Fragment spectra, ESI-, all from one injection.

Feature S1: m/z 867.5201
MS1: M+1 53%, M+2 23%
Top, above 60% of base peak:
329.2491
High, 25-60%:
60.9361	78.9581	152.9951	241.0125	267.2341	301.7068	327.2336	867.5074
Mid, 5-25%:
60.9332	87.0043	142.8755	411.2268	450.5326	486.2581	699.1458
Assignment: Head-group and chain ions give phosphatidylglycerol (or its isomer BMP): PG 22:5_22:6, C50H77O10P, [M-H]-. RT 8.1 min.

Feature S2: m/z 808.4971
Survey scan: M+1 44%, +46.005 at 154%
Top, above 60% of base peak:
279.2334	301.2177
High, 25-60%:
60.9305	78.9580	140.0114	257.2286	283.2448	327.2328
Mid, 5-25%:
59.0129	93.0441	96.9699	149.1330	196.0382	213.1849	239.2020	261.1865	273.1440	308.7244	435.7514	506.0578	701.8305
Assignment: Fragments are those of a phosphatidylethanolamine. Mass fits PE 20:5_22:6, C47H72NO8P, as [M-H]-. RT 8.2 min.

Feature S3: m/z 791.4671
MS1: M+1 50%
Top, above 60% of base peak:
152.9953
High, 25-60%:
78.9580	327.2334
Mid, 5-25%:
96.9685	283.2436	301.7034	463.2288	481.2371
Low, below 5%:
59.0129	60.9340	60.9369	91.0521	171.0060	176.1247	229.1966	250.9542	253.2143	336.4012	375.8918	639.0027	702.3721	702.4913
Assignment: Lipid: PA 22:6_22:6 (C47H69O8P, [M-H]-). Chain lengths come from the fragments; sn-positions and double-bond positions are open. RT 8.2 min.

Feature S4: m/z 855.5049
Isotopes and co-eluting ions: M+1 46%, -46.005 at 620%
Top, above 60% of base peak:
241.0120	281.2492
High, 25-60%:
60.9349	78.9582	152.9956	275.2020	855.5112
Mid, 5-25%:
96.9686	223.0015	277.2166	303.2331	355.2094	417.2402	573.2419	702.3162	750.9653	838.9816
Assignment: PI 18:1_18:4, C45H77O13P, [M-H]-; phosphatidylinositol by its class-specific fragments. Chain lengths come from the fragments; sn-positions and double-bond positions are open. RT 8.2 min.

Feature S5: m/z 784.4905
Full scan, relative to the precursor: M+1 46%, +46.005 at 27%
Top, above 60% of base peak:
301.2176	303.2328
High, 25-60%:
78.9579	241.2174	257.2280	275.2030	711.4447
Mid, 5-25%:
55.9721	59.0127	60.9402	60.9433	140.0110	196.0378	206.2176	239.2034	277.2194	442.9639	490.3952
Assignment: [M-H]- of PE 20:4_20:5, C45H72NO8P (rule-based lipid annotation). RT 8.3 min.

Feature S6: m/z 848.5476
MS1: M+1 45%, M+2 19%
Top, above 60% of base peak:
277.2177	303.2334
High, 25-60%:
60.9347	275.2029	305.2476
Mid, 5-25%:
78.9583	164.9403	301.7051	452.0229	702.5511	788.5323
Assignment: phosphatidylcholine; PC 18:3_20:4; C46H78NO8P; [M+HCOO]-. Chain lengths come from the fragments; sn-positions and double-bond positions are open. RT 8.4 min.

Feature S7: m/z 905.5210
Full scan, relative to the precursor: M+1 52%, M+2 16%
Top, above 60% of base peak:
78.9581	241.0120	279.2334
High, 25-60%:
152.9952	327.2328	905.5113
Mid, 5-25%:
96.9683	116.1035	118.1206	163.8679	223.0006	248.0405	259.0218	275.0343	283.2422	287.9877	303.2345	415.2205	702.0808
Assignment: phosphatidylinositol; PI 40:8; C49H79O13P; [M-H]-. RT 8.4 min.

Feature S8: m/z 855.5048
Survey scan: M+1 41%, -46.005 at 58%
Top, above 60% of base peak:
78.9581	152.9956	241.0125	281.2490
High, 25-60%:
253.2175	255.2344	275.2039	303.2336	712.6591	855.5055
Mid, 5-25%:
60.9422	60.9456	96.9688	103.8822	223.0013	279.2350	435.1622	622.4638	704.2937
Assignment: PI 36:5, C45H77O13P, [M-H]-; phosphatidylinositol by its class-specific fragments. RT 8.4 min.

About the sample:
Species: Danio rerio
Mass spectrometer: Thermo Q Exactive HF-X Orbitrap
Preparation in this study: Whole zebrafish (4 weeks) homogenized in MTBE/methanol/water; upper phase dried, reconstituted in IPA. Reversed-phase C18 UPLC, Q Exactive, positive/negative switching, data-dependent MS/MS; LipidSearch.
Method: reversed phase C18, positive/negative switching, lipidomics
Genotype: wild type
Material: muscle
Time: 4 weeks
Sample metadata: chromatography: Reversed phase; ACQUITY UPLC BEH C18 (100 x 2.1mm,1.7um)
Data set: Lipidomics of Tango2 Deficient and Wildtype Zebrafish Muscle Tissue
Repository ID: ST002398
